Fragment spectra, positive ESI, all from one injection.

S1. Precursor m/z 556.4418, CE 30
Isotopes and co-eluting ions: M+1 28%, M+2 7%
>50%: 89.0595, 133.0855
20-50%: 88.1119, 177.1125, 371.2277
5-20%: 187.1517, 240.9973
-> Composition C28H62NO9+; not identified further. Likely class: Organooxygen compounds. Elutes at 19.3 min.
Fragment ions: 89.0595: C4H9O2+; 133.0855: C6H13O3+; 177.1125: C8H17O4+; 371.2277: C16H35O9+

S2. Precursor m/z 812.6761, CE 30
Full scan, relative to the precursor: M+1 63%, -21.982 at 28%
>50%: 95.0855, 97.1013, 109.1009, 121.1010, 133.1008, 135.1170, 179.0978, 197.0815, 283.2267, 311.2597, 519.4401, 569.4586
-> Composition C51H90NO6+; not identified further. Likely class: Glycerolipids. Elutes at 19.3 min.
Fragment ions: 95.0855: C7H11+; 97.1013: C7H13+; 109.1009: C8H13+; 121.1010: C9H13+; 133.1008: C10H13+; 135.1170: C10H15+; 283.2267: C17H31O3+; 311.2597: C22H33N+•; 519.4401: C33H59O4+

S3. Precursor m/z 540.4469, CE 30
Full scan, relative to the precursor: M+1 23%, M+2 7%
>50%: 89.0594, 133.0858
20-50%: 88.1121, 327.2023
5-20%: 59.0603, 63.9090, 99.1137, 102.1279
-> Composition C28H62NO8+; not identified further. Likely class: Organooxygen compounds. Elutes at 19.3 min.

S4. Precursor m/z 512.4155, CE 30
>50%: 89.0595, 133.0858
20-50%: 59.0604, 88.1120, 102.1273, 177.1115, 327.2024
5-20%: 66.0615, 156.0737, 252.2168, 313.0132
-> Composition C26H58NO8+; not identified further. Likely class: Organooxygen compounds. Elutes at 19.3 min.
Fragment ions: 89.0595: C4H9O2+; 133.0858: C6H13O3+; 177.1115: C8H17O4+

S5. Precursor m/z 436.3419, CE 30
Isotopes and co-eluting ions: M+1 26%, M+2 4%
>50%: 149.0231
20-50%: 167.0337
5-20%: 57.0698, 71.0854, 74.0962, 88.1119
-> Likely formula C26H42O4 ([M+NH4]+, ion C26H46NO4+). Likely class: Benzene and substituted derivatives. Elutes at 19.3 min.
Fragment ions: 57.0698: C4H9+; 71.0854: C5H11+; 149.0231: C8H5O3+; 167.0337: C8H7O4+

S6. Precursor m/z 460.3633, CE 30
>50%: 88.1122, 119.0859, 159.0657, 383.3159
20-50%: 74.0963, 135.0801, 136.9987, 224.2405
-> Composition C25H50NO6+; not identified further. Likely class: Glycerolipids. Elutes at 19.3 min.
Fragment ions: 119.0859: C9H11+; 135.0801: C9H11O+; 159.0657: C7H11O4+; 383.3159: C23H43O4+ (loss of C2H7NO2)

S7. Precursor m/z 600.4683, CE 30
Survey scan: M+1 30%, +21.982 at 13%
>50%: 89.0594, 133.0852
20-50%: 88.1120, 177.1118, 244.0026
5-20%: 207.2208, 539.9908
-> Composition C30H66NO10+; not identified further. Likely class: Organooxygen compounds. Elutes at 19.4 min.
Fragment ions: 89.0594: C4H9O2+; 133.0852: C6H13O3+; 177.1118: C8H17O4+

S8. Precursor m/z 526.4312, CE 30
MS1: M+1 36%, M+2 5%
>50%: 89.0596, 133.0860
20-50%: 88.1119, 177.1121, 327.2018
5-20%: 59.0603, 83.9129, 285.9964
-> Composition C27H60NO8+; not identified further. Likely class: Organooxygen compounds. Elutes at 19.3 min.

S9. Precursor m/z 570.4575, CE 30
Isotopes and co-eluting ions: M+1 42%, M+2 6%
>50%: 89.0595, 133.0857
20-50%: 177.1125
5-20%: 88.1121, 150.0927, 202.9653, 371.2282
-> Likely formula C29H60O9 ([M+NH4]+, ion C29H64NO9+). Likely class: Organooxygen compounds. Elutes at 19.3 min.
Fragment ions: 89.0595: C4H9O2+; 133.0857: C6H13O3+; 177.1125: C8H17O4+
Ranked candidates for C29H60O9 [M+NH4]+: CCCCCCCCCCCC(C)OCCOCCOCCOCCOCCOCCOCCOCCO: 26%; CCCCCCCCCCCCCOCCOCCOCCOCCOCCOCCOCCOCCO: 14%; CCCCCCCCCCC(CC)OCCOCCOCCOCCOCCOCCOCCOCCO (in silico): 4%; CCCCCCC(CCCCCC)OCCOCCOCCOCCOCCOCCOCCOCCO (in silico): 3%; other: 53%

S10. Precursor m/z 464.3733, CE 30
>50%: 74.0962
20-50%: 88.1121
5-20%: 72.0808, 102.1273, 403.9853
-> Composition C28H50NO4+; not identified further. Elutes at 19.4 min.
Fragment ions: 72.0808: C4H10N+; 74.0962: C4H12N+; 88.1121: C5H14N+; 102.1273: C6H16N+

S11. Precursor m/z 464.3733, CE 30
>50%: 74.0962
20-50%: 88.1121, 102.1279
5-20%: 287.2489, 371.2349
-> Composition C28H50NO4+; not identified further. Elutes at 19.2 min.
Fragment ions: 74.0962: C4H12N+; 88.1121: C5H14N+; 102.1279: C6H16N+

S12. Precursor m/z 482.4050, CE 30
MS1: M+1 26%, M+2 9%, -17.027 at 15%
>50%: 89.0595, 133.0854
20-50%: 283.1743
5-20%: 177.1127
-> Likely formula C25H52O7 ([M+NH4]+, ion C25H56NO7+). Likely class: Organooxygen compounds. Elutes at 19.3 min.
Fragment ions: 283.1743: C12H27O7+
Ranked candidates for C25H52O7 [M+NH4]+: CCCCCCCCCCCCCOCCOCCOCCOCCOCCOCCO: 28%; CCCCCCCCCCCC(C)OCCOCCOCCOCCOCCOCCO (in silico): 6%; other: 66%

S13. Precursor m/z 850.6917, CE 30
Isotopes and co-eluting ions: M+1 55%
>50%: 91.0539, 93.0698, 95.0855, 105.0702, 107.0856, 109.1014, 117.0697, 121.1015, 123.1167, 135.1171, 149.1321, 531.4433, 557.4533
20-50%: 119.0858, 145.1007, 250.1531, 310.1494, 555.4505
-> Composition C54H92NO6+; not identified further. Likely class: Glycerolipids. Elutes at 19.4 min.
Fragment ions: 91.0539: C7H7+; 93.0698: C7H9+; 95.0855: C7H11+; 105.0702: C8H9+; 107.0856: C8H11+; 109.1014: C8H13+; 117.0697: C9H9+; 119.0858: C9H11+; 121.1015: C9H13+; 123.1167: C9H15+; 135.1171: C10H15+; 145.1007: C11H13+; 149.1321: C11H17+; 531.4433: C37H57NO+•

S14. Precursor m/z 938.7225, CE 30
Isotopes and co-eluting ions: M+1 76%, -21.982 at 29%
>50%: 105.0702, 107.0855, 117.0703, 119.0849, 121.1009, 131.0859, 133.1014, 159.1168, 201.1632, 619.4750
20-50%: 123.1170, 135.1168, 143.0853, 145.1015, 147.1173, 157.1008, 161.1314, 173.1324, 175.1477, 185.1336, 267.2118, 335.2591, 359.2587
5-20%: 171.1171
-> Composition C61H96NO6+; not identified further. Likely class: Glycerolipids. Elutes at 19.3 min.
Fragment ions: 105.0702: C8H9+; 107.0855: C8H11+; 117.0703: C9H9+; 119.0849: C9H11+; 121.1009: C9H13+; 123.1170: C9H15+; 131.0859: C10H11+; 133.1014: C10H13+; 135.1168: C10H15+; 143.0853: C11H11+; 145.1015: C11H13+; 147.1173: C11H15+; 157.1008: C12H13+; 159.1168: C12H15+; 161.1314: C12H17+; 171.1171: C13H15+; 173.1324: C13H17+; 175.1477: C13H19+; 201.1632: C15H21+; 619.4750: C44H61NO+•

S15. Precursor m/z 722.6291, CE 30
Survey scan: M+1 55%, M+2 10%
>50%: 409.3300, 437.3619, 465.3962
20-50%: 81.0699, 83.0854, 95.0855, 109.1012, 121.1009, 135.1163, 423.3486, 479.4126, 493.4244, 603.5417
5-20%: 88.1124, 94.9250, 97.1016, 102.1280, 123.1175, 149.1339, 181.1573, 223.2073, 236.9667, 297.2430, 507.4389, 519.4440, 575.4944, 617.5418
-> Composition C44H84NO6+; not identified further. Likely class: Glycerolipids. Elutes at 19.3 min.
Fragment ions: 81.0699: C6H9+; 83.0854: C6H11+; 95.0855: C7H11+; 97.1016: C7H13+; 109.1012: C8H13+; 121.1009: C9H13+; 123.1175: C9H15+; 135.1163: C10H15+; 409.3300: C25H45O4+; 437.3619: C27H49O4+; 493.4244: C31H57O4+; 507.4389: C32H59O4+

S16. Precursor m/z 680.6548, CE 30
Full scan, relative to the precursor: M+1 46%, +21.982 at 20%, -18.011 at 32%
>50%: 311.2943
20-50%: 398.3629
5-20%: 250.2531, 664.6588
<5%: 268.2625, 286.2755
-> Tentative composition C43H86NO4+. Elutes at 19.2 min.
Fragment ions: 250.2531: C17H32N+; 268.2625: C17H34NO+; 311.2943: C20H39O2+; 398.3629: C24H48NO3+

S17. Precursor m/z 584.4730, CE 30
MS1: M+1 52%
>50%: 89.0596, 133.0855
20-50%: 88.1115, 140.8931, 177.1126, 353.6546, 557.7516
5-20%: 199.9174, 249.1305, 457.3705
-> Composition C30H66NO9+; not identified further. Likely class: Organooxygen compounds. Elutes at 19.3 min.
Fragment ions: 89.0596: C4H9O2+; 133.0855: C6H13O3+; 177.1126: C8H17O4+

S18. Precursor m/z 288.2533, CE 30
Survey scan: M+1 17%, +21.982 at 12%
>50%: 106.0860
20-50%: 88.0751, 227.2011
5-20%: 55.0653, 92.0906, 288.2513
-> [M+H]+ of C16H33NO3: Lauryl diethanolamide, CCCCCCCCCCCC(=O)N(CCO)CCO, or an isomer much like it. Likely class: Fatty Acyls. Elutes at 19.3 min.
Fragment ions: 88.0751: C4H10NO+; 106.0860: C4H12NO2+; 227.2011: C14H27O2+ (loss of C2H7NO); 288.2513: precursor
Ranked candidates for C16H33NO3 [M+H]+: Lauryl diethanolamide, CCCCCCCCCCCC(=O)N(CCO)CCO: 16%; other: 84%

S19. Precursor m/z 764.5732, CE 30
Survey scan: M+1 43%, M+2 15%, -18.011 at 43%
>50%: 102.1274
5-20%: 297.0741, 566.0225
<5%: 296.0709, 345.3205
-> Not annotated. Elutes at 19.4 min.

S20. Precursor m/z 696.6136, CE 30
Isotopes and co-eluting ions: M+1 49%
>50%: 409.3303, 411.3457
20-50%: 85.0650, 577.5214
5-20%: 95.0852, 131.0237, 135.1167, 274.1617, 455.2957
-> Composition C42H82NO6+; not identified further. Likely class: Glycerolipids. Elutes at 19.3 min.
Fragment ions: 85.0650: C5H9O+; 95.0852: C7H11+; 135.1167: C10H15+; 409.3303: C25H45O4+; 411.3457: C25H47O4+; 577.5214: C40H67NO+•

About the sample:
Source: Caenorhabditis elegans
Mass spectrometer: Thermo Orbitrap ID-X Tribrid
Medium: NGM plates with OP50, 51 mM NaCl
Time: day 1 adult
Genotype: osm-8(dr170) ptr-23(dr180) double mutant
Method: positive mode lipidomics, C18
Material: whole worms (day 1 adults)
Sample metadata: sample source: C.Elegans tissue
Title: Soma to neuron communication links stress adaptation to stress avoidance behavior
